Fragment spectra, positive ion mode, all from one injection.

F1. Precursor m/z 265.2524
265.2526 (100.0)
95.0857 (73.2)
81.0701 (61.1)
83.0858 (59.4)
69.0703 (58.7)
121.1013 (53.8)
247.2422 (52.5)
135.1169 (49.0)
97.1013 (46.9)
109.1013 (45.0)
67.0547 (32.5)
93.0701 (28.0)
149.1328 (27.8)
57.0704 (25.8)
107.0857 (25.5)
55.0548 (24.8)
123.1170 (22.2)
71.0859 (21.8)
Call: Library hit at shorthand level: FA 18:1 | C18H34O2 | [M+H-H2O]+. Double-bond position and branching are not determined. Compound class: fatty acid. RT 5.4 min.
Peak formulas, by exact mass: m/z 265.2526 precursor | m/z 247.2422 C18H31+ (H2O lost) | m/z 149.1328 C11H17+ (C7H16O lost) | m/z 135.1169 C10H15+ (C8H18O lost) | m/z 123.1170 C9H15+ (C9H18O lost) | m/z 109.1013 C8H13+ (C10H20O lost) | m/z 107.0857 C8H11+ (C10H22O lost) | m/z 97.1013 C7H13+ (C11H20O lost) | m/z 95.0857 C7H11+ (C11H22O lost) | m/z 93.0701 C7H9+ (C11H24O lost) | m/z 83.0858 C6H11+ (C12H22O lost) | m/z 81.0701 C6H9+ (C12H24O lost) | m/z 71.0859 C5H11+ (C13H22O lost) | m/z 69.0703 C5H9+ (C13H24O lost) | m/z 67.0547 C5H7+ (C13H26O lost) | m/z 57.0704 C4H9+ | m/z 55.0548 C4H7+

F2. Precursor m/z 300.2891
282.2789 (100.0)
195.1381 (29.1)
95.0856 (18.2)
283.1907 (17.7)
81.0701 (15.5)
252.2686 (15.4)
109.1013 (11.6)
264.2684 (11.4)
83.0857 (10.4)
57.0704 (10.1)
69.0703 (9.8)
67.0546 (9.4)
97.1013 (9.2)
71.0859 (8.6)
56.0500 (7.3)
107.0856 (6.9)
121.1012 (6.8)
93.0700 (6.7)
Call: Likely formula C18H37NO2 ([M+H]+, ion C18H38NO2+). RT 5.1 min.
Peak formulas, by exact mass: m/z 282.2789 C18H36NO+ (H2O lost) | m/z 264.2684 C18H34N+ (2 H2O lost) | m/z 252.2686 C17H34N+ (CH4O2 lost) | m/z 109.1013 C8H13+ (C10H25NO2 lost) | m/z 107.0856 C8H11+ (C10H27NO2 lost) | m/z 97.1013 C7H13+ | m/z 95.0856 C7H11+ | m/z 93.0700 C7H9+ | m/z 83.0857 C6H11+ | m/z 81.0701 C6H9+ | m/z 71.0859 C5H11+ | m/z 69.0703 C5H9+ | m/z 67.0546 C5H7+ | m/z 57.0704 C4H9+ | m/z 56.0500 C3H6N+

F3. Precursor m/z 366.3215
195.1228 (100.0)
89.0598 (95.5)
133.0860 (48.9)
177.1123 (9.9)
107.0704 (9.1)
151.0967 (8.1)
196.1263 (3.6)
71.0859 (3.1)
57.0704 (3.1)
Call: Likely formula C19H40O5 ([M+NH4]+, ion C19H44NO5+). Likely class: Organooxygen compounds. RT 5.3 min.
Peak formulas, by exact mass: m/z 195.1228 C8H19O5+ (C11H25N lost) | m/z 151.0967 C6H15O4+ | m/z 107.0704 C4H11O3+
Possible structures for C19H40O5 [M+NH4]+ (probability): 0.49 2-[2-[2-(2-undecoxyethoxy)ethoxy]ethoxy]ethanol, CCCCCCCCCCCOCCOCCOCCOCCO | 0.51 something else

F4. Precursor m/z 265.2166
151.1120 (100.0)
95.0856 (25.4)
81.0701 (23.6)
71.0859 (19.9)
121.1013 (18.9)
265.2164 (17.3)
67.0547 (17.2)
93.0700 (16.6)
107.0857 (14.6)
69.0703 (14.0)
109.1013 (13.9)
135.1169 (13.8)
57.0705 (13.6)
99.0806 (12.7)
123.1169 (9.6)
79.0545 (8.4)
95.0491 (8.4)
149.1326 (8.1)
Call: The ion is C17H29O2+. RT 5.3 min.
Peak formulas, by exact mass: m/z 265.2164 precursor | m/z 151.1120 C10H15O+ (C7H14O lost) | m/z 149.1326 C11H17+ (C6H12O2 lost) | m/z 135.1169 C10H15+ (C7H14O2 lost) | m/z 123.1169 C9H15+ (C8H14O2 lost) | m/z 109.1013 C8H13+ (C9H16O2 lost) | m/z 107.0857 C8H11+ (C9H18O2 lost) | m/z 99.0806 C6H11O+ (C11H18O lost) | m/z 95.0856 C7H11+ (C10H18O2 lost) | m/z 95.0491 C6H7O+ (C11H22O lost) | m/z 93.0700 C7H9+ (C10H20O2 lost) | m/z 81.0701 C6H9+ (C11H20O2 lost) | m/z 79.0545 C6H7+ (C11H22O2 lost) | m/z 71.0859 C5H11+ (C12H18O2 lost) | m/z 69.0703 C5H9+ (C12H20O2 lost) | m/z 67.0547 C5H7+ (C12H22O2 lost) | m/z 57.0705 C4H9+

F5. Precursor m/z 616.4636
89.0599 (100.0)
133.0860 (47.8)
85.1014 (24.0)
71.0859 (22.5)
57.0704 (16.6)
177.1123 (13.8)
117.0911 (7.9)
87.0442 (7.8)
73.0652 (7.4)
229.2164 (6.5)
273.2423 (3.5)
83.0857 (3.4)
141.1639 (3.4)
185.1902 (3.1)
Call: Level 3: related to the [M+NH4]+ ion of Polidocanol, CCCCCCCCCCCCOCCOCCOCCOCCOCCOCCOCCOCCOCCO, with +O (+15.9949 Da). That gives C30H62O11 ([M+NH4]+). Reads as an extra oxygen (hydroxylated or oxidized form). RT 5.2 min.
Peak formulas, by exact mass: m/z 273.2423 C16H33O3+ | m/z 229.2164 C14H29O2+ | m/z 185.1902 C12H25O+ | m/z 177.1123 C8H17O4+ | m/z 117.0911 C6H13O2+ | m/z 89.0599 C4H9O2+ | m/z 87.0442 C4H7O2+ | m/z 85.1014 C6H13+ | m/z 83.0857 C6H11+ | m/z 73.0652 C4H9O+ | m/z 71.0859 C5H11+ | m/z 57.0704 C4H9+

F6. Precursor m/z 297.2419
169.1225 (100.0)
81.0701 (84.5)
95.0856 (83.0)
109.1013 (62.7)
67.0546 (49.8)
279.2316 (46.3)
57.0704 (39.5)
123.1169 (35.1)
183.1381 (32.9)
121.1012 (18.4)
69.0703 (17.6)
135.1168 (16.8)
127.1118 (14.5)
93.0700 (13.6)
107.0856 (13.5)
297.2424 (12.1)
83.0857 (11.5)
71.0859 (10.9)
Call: The ion is C18H33O3+. RT 5.4 min.
Peak formulas, by exact mass: m/z 297.2424 precursor | m/z 279.2316 C18H31O2+ (H2O lost) | m/z 183.1381 C11H19O2+ (C7H14O lost) | m/z 169.1225 C10H17O2+ (C8H16O lost) | m/z 135.1168 C10H15+ (C8H18O3 lost) | m/z 127.1118 C8H15O+ (C10H18O2 lost) | m/z 123.1169 C9H15+ (C9H18O3 lost) | m/z 109.1013 C8H13+ (C10H20O3 lost) | m/z 107.0856 C8H11+ (C10H22O3 lost) | m/z 95.0856 C7H11+ | m/z 93.0700 C7H9+ | m/z 83.0857 C6H11+ | m/z 81.0701 C6H9+ | m/z 71.0859 C5H11+ | m/z 69.0703 C5H9+ | m/z 67.0546 C5H7+ | m/z 57.0704 C4H9+

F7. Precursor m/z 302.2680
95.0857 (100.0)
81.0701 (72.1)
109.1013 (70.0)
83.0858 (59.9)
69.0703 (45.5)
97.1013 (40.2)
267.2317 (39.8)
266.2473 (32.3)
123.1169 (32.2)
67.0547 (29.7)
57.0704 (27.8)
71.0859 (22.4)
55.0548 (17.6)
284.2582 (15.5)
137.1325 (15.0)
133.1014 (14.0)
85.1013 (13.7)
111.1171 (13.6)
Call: The ion is C17H36NO3+. RT 5.3 min.
Peak formulas, by exact mass: m/z 284.2582 C17H34NO2+ (H2O lost) | m/z 267.2317 C17H31O2+ (H2O + NH3 lost) | m/z 266.2473 C17H32NO+ (2 H2O lost) | m/z 137.1325 C10H17+ (C7H19NO3 lost) | m/z 123.1169 C9H15+ (C8H21NO3 lost) | m/z 111.1171 C8H15+ (C9H21NO3 lost) | m/z 109.1013 C8H13+ (C9H23NO3 lost) | m/z 97.1013 C7H13+ | m/z 95.0857 C7H11+ | m/z 85.1013 C6H13+ | m/z 83.0858 C6H11+ | m/z 81.0701 C6H9+ | m/z 71.0859 C5H11+ | m/z 69.0703 C5H9+ | m/z 67.0547 C5H7+ | m/z 57.0704 C4H9+ | m/z 55.0548 C4H7+

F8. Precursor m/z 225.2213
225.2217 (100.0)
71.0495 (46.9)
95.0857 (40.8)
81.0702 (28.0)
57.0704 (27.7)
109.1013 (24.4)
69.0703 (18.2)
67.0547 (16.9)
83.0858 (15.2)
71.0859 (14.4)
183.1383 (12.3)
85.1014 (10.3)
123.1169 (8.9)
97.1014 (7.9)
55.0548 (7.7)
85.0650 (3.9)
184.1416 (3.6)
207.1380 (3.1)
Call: The ion is C15H29O+. RT 5.4 min.
Peak formulas, by exact mass: m/z 225.2217 precursor | m/z 123.1169 C9H15+ (C6H14O lost) | m/z 109.1013 C8H13+ (C7H16O lost) | m/z 97.1014 C7H13+ (C8H16O lost) | m/z 95.0857 C7H11+ (C8H18O lost) | m/z 85.1014 C6H13+ (C9H16O lost) | m/z 85.0650 C5H9O+ (C10H20 lost) | m/z 83.0858 C6H11+ (C9H18O lost) | m/z 81.0702 C6H9+ (C9H20O lost) | m/z 71.0859 C5H11+ (C10H18O lost) | m/z 71.0495 C4H7O+ (C11H22 lost) | m/z 69.0703 C5H9+ (C10H20O lost) | m/z 67.0547 C5H7+ (C10H22O lost) | m/z 57.0704 C4H9+ (C11H20O lost) | m/z 55.0548 C4H7+ (C11H22O lost)
Possible structures (probability): 0.08 pentadec-2-en-4-one, CC=CC(=O)CCCCCCCCCCC as [M+H]+ | 0.04 2-hydroxypentadecan-4-one, CCCCCCCCCCCC(=O)CC(C)O as [M+H-H2O]+ | 0.03 1-hydroxypentadecan-4-one, CCCCCCCCCCCC(=O)CCCO as [M+H-H2O]+ | 0.03 pentadec-3-en-2-one, CCCCCCCCCCCC=CC(C)=O as [M+H]+ | 0.82 something else

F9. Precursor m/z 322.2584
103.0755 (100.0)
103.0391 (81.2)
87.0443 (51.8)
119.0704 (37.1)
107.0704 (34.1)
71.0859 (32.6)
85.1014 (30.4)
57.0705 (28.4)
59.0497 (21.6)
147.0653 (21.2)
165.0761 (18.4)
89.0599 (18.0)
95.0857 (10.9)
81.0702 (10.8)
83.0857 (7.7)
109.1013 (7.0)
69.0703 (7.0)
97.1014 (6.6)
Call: Likely formula C16H32O5 ([M+NH4]+, ion C16H36NO5+). RT 5.2 min.
Peak formulas, by exact mass: m/z 165.0761 C6H13O5+ (C10H23N lost) | m/z 147.0653 C6H11O4+ (C10H25NO lost) | m/z 119.0704 C5H11O3+ | m/z 109.1013 C8H13+ | m/z 107.0704 C4H11O3+ | m/z 103.0755 C5H11O2+ | m/z 103.0391 C4H7O3+ | m/z 97.1014 C7H13+ | m/z 95.0857 C7H11+ | m/z 89.0599 C4H9O2+ | m/z 87.0443 C4H7O2+ | m/z 85.1014 C6H13+ | m/z 83.0857 C6H11+ | m/z 81.0702 C6H9+ | m/z 71.0859 C5H11+ | m/z 69.0703 C5H9+ | m/z 59.0497 C3H7O+ | m/z 57.0705 C4H9+

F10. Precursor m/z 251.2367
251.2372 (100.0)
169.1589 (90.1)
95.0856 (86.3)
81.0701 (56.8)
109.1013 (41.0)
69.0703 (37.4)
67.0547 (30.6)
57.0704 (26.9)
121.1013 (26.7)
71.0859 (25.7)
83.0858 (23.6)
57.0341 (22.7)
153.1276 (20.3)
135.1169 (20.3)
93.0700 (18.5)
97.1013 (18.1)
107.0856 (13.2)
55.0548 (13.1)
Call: The ion is C17H31O+. Likely class: Organooxygen compounds. RT 5.4 min.
Peak formulas, by exact mass: m/z 251.2372 precursor | m/z 169.1589 C11H21O+ (C6H10 lost) | m/z 153.1276 C10H17O+ (C7H14 lost) | m/z 135.1169 C10H15+ (C7H16O lost) | m/z 109.1013 C8H13+ (C9H18O lost) | m/z 107.0856 C8H11+ (C9H20O lost) | m/z 97.1013 C7H13+ (C10H18O lost) | m/z 95.0856 C7H11+ (C10H20O lost) | m/z 93.0700 C7H9+ (C10H22O lost) | m/z 83.0858 C6H11+ (C11H20O lost) | m/z 81.0701 C6H9+ (C11H22O lost) | m/z 71.0859 C5H11+ (C12H20O lost) | m/z 69.0703 C5H9+ (C12H22O lost) | m/z 67.0547 C5H7+ (C12H24O lost) | m/z 57.0704 C4H9+ (C13H22O lost) | m/z 57.0341 C3H5O+ (C14H26 lost) | m/z 55.0548 C4H7+ (C13H24O lost)

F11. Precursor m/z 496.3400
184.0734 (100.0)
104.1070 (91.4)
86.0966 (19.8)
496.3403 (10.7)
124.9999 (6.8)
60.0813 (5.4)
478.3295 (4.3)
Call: Level 3: LPC 16:0 | C24H50NO7P | [M+H]+. RT 5.1 min.
Peak formulas, by exact mass: m/z 496.3403 precursor | m/z 478.3295 C24H49NO6P+ (H2O lost) | m/z 184.0734 C5H15NO4P+ | m/z 124.9999 C2H6O4P+ | m/z 104.1070 C5H14NO+ | m/z 86.0966 C5H12N+ | m/z 60.0813 C3H10N+

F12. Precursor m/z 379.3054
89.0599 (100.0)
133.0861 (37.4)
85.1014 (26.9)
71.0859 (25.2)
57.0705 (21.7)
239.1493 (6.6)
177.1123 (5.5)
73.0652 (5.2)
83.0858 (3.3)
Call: The ion is C20H43O6+. Likely class: Organooxygen compounds. RT 5.2 min.
Peak formulas, by exact mass: m/z 239.1493 C10H23O6+ (C10H20 lost) | m/z 177.1123 C8H17O4+ | m/z 89.0599 C4H9O2+ | m/z 85.1014 C6H13+ | m/z 73.0652 C4H9O+ | m/z 71.0859 C5H11+ | m/z 57.0705 C4H9+

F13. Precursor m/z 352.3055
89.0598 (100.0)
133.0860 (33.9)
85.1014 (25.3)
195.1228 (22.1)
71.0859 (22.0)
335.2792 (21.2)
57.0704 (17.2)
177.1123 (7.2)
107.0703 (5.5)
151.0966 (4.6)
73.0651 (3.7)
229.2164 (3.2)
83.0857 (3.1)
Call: Likely formula C18H38O5 ([M+NH4]+, ion C18H42NO5+). Likely class: Organooxygen compounds. RT 5.2 min.
Peak formulas, by exact mass: m/z 335.2792 C18H39O5+ (NH3 lost) | m/z 195.1228 C8H19O5+ (C10H23N lost) | m/z 151.0966 C6H15O4+ | m/z 107.0703 C4H11O3+ | m/z 85.1014 C6H13+ | m/z 71.0859 C5H11+ | m/z 57.0704 C4H9+
Possible structures for C18H38O5 [M+NH4]+ (probability): 0.37 2-[2-[2-(2-decoxyethoxy)ethoxy]ethoxy]ethanol, CCCCCCCCCCOCCOCCOCCOCCO | 0.05 2-[2-[2-[2-(8-methylnonoxy)ethoxy]ethoxy]ethoxy]ethanol, CC(C)CCCCCCCOCCOCCOCCOCCO | 0.58 something else

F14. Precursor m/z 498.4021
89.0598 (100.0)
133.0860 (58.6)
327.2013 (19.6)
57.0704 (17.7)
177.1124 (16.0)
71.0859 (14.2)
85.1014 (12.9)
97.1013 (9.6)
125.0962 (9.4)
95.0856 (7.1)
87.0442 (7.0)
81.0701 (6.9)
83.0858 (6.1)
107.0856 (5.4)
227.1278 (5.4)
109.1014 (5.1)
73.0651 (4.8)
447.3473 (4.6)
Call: Likely formula C25H52O8 ([M+NH4]+, ion C25H56NO8+). Likely class: Organooxygen compounds. RT 5.3 min.
Peak formulas, by exact mass: m/z 327.2013 C14H31O8+ (C11H25N lost) | m/z 227.1278 C12H19O4+ | m/z 177.1124 C8H17O4+ | m/z 109.1014 C8H13+ | m/z 107.0856 C8H11+ | m/z 97.1013 C7H13+ | m/z 95.0856 C7H11+ | m/z 89.0598 C4H9O2+ | m/z 87.0442 C4H7O2+ | m/z 85.1014 C6H13+ | m/z 83.0858 C6H11+ | m/z 81.0701 C6H9+ | m/z 73.0651 C4H9O+ | m/z 71.0859 C5H11+ | m/z 57.0704 C4H9+
Possible structures for C25H52O8 [M+NH4]+ (probability): 0.10 CCCCCCCCCCCOCCOCCOCCOCCOCCOCCOCCO | 0.03 CCCCCCCCCC(C)OCCOCCOCCOCCOCCOCCOCCO (in silico) | 0.87 something else

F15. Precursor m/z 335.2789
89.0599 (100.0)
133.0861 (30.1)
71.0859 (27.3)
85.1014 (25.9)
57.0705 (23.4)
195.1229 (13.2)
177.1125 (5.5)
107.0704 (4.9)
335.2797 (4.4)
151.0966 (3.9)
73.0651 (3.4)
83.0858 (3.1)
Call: The ion is C18H39O5+. Likely class: Organooxygen compounds. RT 5.2 min.
Peak formulas, by exact mass: m/z 335.2797 precursor | m/z 195.1229 C8H19O5+ (C10H20 lost) | m/z 107.0704 C4H11O3+ | m/z 85.1014 C6H13+ | m/z 71.0859 C5H11+ | m/z 57.0705 C4H9+

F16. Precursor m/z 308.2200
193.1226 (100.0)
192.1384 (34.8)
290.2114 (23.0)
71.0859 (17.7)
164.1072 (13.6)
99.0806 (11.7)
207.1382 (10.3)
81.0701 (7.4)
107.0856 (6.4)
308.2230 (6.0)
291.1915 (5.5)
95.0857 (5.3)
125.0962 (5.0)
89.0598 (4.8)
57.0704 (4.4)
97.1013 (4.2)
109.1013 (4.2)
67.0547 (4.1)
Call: The ion is C18H30NO3+. RT 5.1 min.
Peak formulas, by exact mass: m/z 308.2230 precursor | m/z 290.2114 C18H28NO2+ (H2O lost) | m/z 207.1382 C13H19O2+ (C5H11NO lost) | m/z 193.1226 C12H17O2+ (C6H13NO lost) | m/z 192.1384 C12H18NO+ (C6H12O2 lost) | m/z 164.1072 C10H14NO+ (C8H16O2 lost) | m/z 109.1013 C8H13+ (C10H17NO3 lost) | m/z 107.0856 C8H11+ | m/z 99.0806 C6H11O+ | m/z 97.1013 C7H13+ | m/z 95.0857 C7H11+ | m/z 81.0701 C6H9+ | m/z 71.0859 C5H11+ | m/z 67.0547 C5H7+ | m/z 57.0704 C4H9+

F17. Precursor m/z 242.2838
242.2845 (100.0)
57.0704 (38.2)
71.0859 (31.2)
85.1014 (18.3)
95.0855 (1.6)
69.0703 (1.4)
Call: The ion is C16H36N+. Likely class: Organonitrogen compounds. RT 5.2 min.
Peak formulas, by exact mass: m/z 242.2845 precursor | m/z 85.1014 C6H13+ (C10H23N lost) | m/z 71.0859 C5H11+ (C11H25N lost) | m/z 57.0704 C4H9+ (C12H27N lost)

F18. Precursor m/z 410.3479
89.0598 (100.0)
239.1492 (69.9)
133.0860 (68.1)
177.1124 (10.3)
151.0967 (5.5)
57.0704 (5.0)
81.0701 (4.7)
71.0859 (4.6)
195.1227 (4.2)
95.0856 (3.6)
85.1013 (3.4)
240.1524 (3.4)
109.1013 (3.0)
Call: Likely formula C21H44O6 ([M+NH4]+, ion C21H48NO6+). Likely class: Organooxygen compounds. RT 5.3 min.
Peak formulas, by exact mass: m/z 239.1492 C10H23O6+ (C11H25N lost) | m/z 195.1227 C8H19O5+ | m/z 151.0967 C6H15O4+ | m/z 81.0701 C6H9+ | m/z 71.0859 C5H11+ | m/z 57.0704 C4H9+
Possible structures for C21H44O6 [M+NH4]+ (probability): 0.23 2-[2-[2-[2-(2-undecoxyethoxy)ethoxy]ethoxy]ethoxy]ethanol, CCCCCCCCCCCOCCOCCOCCOCCOCCO | 0.13 CCCCCCCCCC(C)OCCOCCOCCOCCOCCO | 0.64 something else

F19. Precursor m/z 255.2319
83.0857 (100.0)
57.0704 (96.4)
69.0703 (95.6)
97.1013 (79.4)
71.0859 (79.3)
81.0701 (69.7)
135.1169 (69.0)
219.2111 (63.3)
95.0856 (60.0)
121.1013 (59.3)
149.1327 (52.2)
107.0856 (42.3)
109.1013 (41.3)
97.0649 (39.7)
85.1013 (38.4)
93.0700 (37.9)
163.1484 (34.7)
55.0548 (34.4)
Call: The ion is C16H31O2+. Likely class: Fatty Acyls. RT 5.1 min.
Peak formulas, by exact mass: m/z 219.2111 C16H27+ (2 H2O lost) | m/z 135.1169 C10H15+ (C6H16O2 lost) | m/z 109.1013 C8H13+ (C8H18O2 lost) | m/z 107.0856 C8H11+ (C8H20O2 lost) | m/z 97.1013 C7H13+ (C9H18O2 lost) | m/z 97.0649 C6H9O+ (C10H22O lost) | m/z 95.0856 C7H11+ (C9H20O2 lost) | m/z 93.0700 C7H9+ (C9H22O2 lost) | m/z 85.1013 C6H13+ (C10H18O2 lost) | m/z 83.0857 C6H11+ (C10H20O2 lost) | m/z 81.0701 C6H9+ (C10H22O2 lost) | m/z 71.0859 C5H11+ (C11H20O2 lost) | m/z 69.0703 C5H9+ (C11H22O2 lost) | m/z 57.0704 C4H9+ (C12H22O2 lost) | m/z 55.0548 C4H7+

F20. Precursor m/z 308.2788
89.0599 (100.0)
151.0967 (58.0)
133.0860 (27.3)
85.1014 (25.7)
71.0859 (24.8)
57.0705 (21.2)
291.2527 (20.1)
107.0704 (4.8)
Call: Likely formula C16H34O4 ([M+NH4]+, ion C16H38NO4+). Likely class: Organooxygen compounds. RT 5.2 min.
Peak formulas, by exact mass: m/z 291.2527 C16H35O4+ (NH3 lost) | m/z 151.0967 C6H15O4+ (C10H23N lost) | m/z 107.0704 C4H11O3+ | m/z 85.1014 C6H13+ | m/z 71.0859 C5H11+ | m/z 57.0705 C4H9+
Possible structures for C16H34O4 [M+NH4]+ (probability): 0.49 2-[2-(2-decoxyethoxy)ethoxy]ethanol, CCCCCCCCCCOCCOCCOCCO | 0.14 2-[2-[2-(8-methylnonoxy)ethoxy]ethoxy]ethanol, CC(C)CCCCCCCOCCOCCOCCO | 0.06 2-[2-[2-(3-methylnonoxy)ethoxy]ethoxy]ethanol, CCCCCCC(C)CCOCCOCCOCCO | 0.04 2-[2-[2-(7-methylnonoxy)ethoxy]ethoxy]ethanol, CCC(C)CCCCCCOCCOCCOCCO | 0.27 something else

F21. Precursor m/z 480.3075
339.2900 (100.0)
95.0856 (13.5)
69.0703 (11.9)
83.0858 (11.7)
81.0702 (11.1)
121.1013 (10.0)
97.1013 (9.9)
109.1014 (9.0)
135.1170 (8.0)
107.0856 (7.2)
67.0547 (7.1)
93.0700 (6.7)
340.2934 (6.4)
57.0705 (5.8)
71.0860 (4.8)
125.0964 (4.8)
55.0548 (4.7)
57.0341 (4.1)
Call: lysophosphatidylethanolamine; LPE 18:1; C23H46NO7P; [M+H]+. The chain is known only by its carbons and double bonds. RT 5.2 min.
Peak formulas, by exact mass: m/z 339.2900 C21H39O3+ (C2H8NO4P lost) | m/z 135.1170 C10H15+ | m/z 109.1014 C8H13+ | m/z 107.0856 C8H11+ | m/z 97.1013 C7H13+ | m/z 95.0856 C7H11+ | m/z 93.0700 C7H9+ | m/z 83.0858 C6H11+ | m/z 81.0702 C6H9+ | m/z 71.0860 C5H11+ | m/z 69.0703 C5H9+ | m/z 67.0547 C5H7+ | m/z 57.0705 C4H9+ | m/z 57.0341 C3H5O+ | m/z 55.0548 C4H7+

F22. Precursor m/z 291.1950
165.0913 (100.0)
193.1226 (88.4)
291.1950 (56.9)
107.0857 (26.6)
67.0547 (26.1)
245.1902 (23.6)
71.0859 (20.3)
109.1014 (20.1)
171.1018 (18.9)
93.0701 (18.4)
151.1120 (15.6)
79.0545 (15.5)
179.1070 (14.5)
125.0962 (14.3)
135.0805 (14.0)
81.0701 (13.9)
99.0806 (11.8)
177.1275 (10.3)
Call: The ion is C18H27O3+. RT 5.2 min.
Peak formulas, by exact mass: m/z 291.1950 precursor | m/z 245.1902 C17H25O+ (CH2O2 lost) | m/z 193.1226 C12H17O2+ (C6H10O lost) | m/z 179.1070 C11H15O2+ (C7H12O lost) | m/z 177.1275 C12H17O+ (C6H10O2 lost) | m/z 171.1018 C9H15O3+ (C9H12 lost) | m/z 165.0913 C10H13O2+ (C8H14O lost) | m/z 151.1120 C10H15O+ (C8H12O2 lost) | m/z 109.1014 C8H13+ (C10H14O3 lost) | m/z 107.0857 C8H11+ (C10H16O3 lost) | m/z 99.0806 C6H11O+ (C12H16O2 lost) | m/z 93.0701 C7H9+ (C11H18O3 lost) | m/z 81.0701 C6H9+ | m/z 79.0545 C6H7+ | m/z 71.0859 C5H11+ | m/z 67.0547 C5H7+

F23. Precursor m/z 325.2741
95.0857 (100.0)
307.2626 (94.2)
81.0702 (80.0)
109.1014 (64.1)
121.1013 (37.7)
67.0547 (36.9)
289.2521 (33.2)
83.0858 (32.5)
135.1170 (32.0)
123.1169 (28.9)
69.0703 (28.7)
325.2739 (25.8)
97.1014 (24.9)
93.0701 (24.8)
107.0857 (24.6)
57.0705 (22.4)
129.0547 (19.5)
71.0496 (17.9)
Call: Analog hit: FA 16:1 | [M+H-H2O]+ | delta +88.0524 | +C4H8O2. That gives C20H37O3+. The link is tentative. RT 5.1 min.
Peak formulas, by exact mass: m/z 325.2739 precursor | m/z 307.2626 C20H35O2+ (H2O lost) | m/z 135.1170 C10H15+ (C10H22O3 lost) | m/z 123.1169 C9H15+ | m/z 109.1014 C8H13+ | m/z 107.0857 C8H11+ | m/z 97.1014 C7H13+ | m/z 95.0857 C7H11+ | m/z 93.0701 C7H9+ | m/z 83.0858 C6H11+ | m/z 81.0702 C6H9+ | m/z 71.0496 C4H7O+ | m/z 69.0703 C5H9+ | m/z 67.0547 C5H7+ | m/z 57.0705 C4H9+

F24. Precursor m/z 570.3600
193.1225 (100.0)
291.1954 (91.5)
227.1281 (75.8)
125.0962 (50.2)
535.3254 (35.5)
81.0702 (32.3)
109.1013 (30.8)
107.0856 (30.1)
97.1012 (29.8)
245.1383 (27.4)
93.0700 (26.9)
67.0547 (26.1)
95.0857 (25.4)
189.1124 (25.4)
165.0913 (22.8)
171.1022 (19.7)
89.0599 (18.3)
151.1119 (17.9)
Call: The ion is C28H53NNaO9+. This ion alone may not settle the call. RT 5.3 min.
Peak formulas, by exact mass: m/z 291.1954 C18H27O3+ | m/z 245.1383 C12H21O5+ | m/z 227.1281 C12H19O4+ | m/z 193.1225 C12H17O2+ | m/z 189.1124 C9H17O4+ | m/z 171.1022 C9H15O3+ | m/z 165.0913 C10H13O2+ | m/z 151.1119 C10H15O+ | m/z 109.1013 C8H13+ | m/z 107.0856 C8H11+ | m/z 97.1012 C7H13+ | m/z 95.0857 C7H11+ | m/z 93.0700 C7H9+ | m/z 89.0599 C4H9O2+ | m/z 81.0702 C6H9+ | m/z 67.0547 C5H7+

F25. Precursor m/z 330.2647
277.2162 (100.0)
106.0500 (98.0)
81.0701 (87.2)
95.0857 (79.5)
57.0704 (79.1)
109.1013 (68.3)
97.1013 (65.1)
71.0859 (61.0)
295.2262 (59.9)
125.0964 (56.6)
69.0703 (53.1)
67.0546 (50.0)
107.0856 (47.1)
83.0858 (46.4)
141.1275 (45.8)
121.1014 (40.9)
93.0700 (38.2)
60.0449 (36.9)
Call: The ion is C18H36NO4+. RT 5.3 min.
Peak formulas, by exact mass: m/z 295.2262 C18H31O3+ (H2O + NH3 lost) | m/z 277.2162 C18H29O2+ (2 H2O + NH3 lost) | m/z 141.1275 C9H17O+ (C9H19NO3 lost) | m/z 109.1013 C8H13+ | m/z 107.0856 C8H11+ | m/z 97.1013 C7H13+ | m/z 95.0857 C7H11+ | m/z 93.0700 C7H9+ | m/z 83.0858 C6H11+ | m/z 81.0701 C6H9+ | m/z 71.0859 C5H11+ | m/z 69.0703 C5H9+ | m/z 67.0546 C5H7+ | m/z 57.0704 C4H9+

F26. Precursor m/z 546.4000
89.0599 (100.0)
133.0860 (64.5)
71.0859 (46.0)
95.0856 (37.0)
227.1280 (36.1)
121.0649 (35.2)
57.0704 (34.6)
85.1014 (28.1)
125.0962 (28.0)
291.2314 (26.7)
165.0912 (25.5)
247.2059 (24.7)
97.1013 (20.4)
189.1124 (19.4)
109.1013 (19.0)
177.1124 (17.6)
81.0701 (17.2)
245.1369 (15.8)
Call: Likely formula C29H52O8 ([M+NH4]+, ion C29H56NO8+). RT 5.4 min.
Peak formulas, by exact mass: m/z 291.2314 C19H31O2+ | m/z 247.2059 C17H27O+ | m/z 227.1280 C12H19O4+ | m/z 189.1124 C9H17O4+ | m/z 165.0912 C10H13O2+ | m/z 121.0649 C8H9O+ | m/z 109.1013 C8H13+ | m/z 97.1013 C7H13+ | m/z 95.0856 C7H11+ | m/z 85.1014 C6H13+ | m/z 81.0701 C6H9+ | m/z 71.0859 C5H11+ | m/z 57.0704 C4H9+
Possible structures for C29H52O8 [M+NH4]+ (probability): 0.10 CCCCCCCCCc1ccc(OCCOCCOCCOCCOCCOCCOCCO)cc1 | 0.90 something else

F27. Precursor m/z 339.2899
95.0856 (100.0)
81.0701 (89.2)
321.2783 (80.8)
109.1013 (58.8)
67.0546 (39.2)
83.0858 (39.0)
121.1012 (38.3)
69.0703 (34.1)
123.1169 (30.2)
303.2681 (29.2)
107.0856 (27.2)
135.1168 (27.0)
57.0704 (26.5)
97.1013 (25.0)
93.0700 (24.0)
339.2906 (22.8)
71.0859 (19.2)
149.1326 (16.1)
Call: The ion is C21H39O3+. Likely class: Fatty Acyls. RT 5.3 min.
Peak formulas, by exact mass: m/z 339.2906 precursor | m/z 321.2783 C21H37O2+ (H2O lost) | m/z 303.2681 C21H35O+ (2 H2O lost) | m/z 149.1326 C11H17+ (C10H22O3 lost) | m/z 135.1168 C10H15+ | m/z 123.1169 C9H15+ | m/z 109.1013 C8H13+ | m/z 107.0856 C8H11+ | m/z 97.1013 C7H13+ | m/z 95.0856 C7H11+ | m/z 93.0700 C7H9+ | m/z 83.0858 C6H11+ | m/z 81.0701 C6H9+ | m/z 71.0859 C5H11+ | m/z 69.0703 C5H9+ | m/z 67.0546 C5H7+ | m/z 57.0704 C4H9+

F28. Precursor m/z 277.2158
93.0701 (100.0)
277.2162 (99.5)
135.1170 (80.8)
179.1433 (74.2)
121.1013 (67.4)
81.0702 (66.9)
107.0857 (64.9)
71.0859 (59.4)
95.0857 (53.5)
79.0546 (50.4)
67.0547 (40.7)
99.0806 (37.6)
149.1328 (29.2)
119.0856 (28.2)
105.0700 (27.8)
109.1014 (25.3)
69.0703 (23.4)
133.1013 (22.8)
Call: The ion is C18H29O2+. RT 5.3 min.
Peak formulas, by exact mass: m/z 277.2162 precursor | m/z 179.1433 C12H19O+ (C6H10O lost) | m/z 149.1328 C11H17+ (C7H12O2 lost) | m/z 135.1170 C10H15+ (C8H14O2 lost) | m/z 119.0856 C9H11+ (C9H18O2 lost) | m/z 109.1014 C8H13+ (C10H16O2 lost) | m/z 107.0857 C8H11+ (C10H18O2 lost) | m/z 105.0700 C8H9+ (C10H20O2 lost) | m/z 99.0806 C6H11O+ (C12H18O lost) | m/z 95.0857 C7H11+ (C11H18O2 lost) | m/z 93.0701 C7H9+ (C11H20O2 lost) | m/z 81.0702 C6H9+ (C12H20O2 lost) | m/z 79.0546 C6H7+ (C12H22O2 lost) | m/z 71.0859 C5H11+ | m/z 69.0703 C5H9+ | m/z 67.0547 C5H7+

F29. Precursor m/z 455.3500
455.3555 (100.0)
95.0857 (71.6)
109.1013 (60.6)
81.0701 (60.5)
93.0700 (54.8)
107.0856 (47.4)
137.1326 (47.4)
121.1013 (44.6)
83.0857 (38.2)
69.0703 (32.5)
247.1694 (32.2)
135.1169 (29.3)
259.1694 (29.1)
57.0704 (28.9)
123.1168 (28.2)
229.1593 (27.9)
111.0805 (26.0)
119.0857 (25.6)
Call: The ion is C30H47O3+. RT 5.3 min.
Peak formulas, by exact mass: m/z 455.3555 precursor | m/z 259.1694 C17H23O2+ (C13H24O lost) | m/z 247.1694 C16H23O2+ | m/z 229.1593 C16H21O+ | m/z 137.1326 C10H17+ | m/z 135.1169 C10H15+ | m/z 123.1168 C9H15+ | m/z 119.0857 C9H11+ | m/z 111.0805 C7H11O+ | m/z 109.1013 C8H13+ | m/z 107.0856 C8H11+ | m/z 95.0857 C7H11+ | m/z 93.0700 C7H9+ | m/z 83.0857 C6H11+ | m/z 81.0701 C6H9+ | m/z 69.0703 C5H9+ | m/z 57.0704 C4H9+

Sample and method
Sample origin: Homo sapiens
Mass spectrometer: Q Exactive
Study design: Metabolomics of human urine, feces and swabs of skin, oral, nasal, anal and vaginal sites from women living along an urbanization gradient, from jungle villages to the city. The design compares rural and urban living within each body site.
Method: C18 positive ESI, Q Exactive
Extract: ethanol-water (9:1)
Clinical group: healthy
Material: oral cavity
Dataset: Amerindians UrbanizationGradient
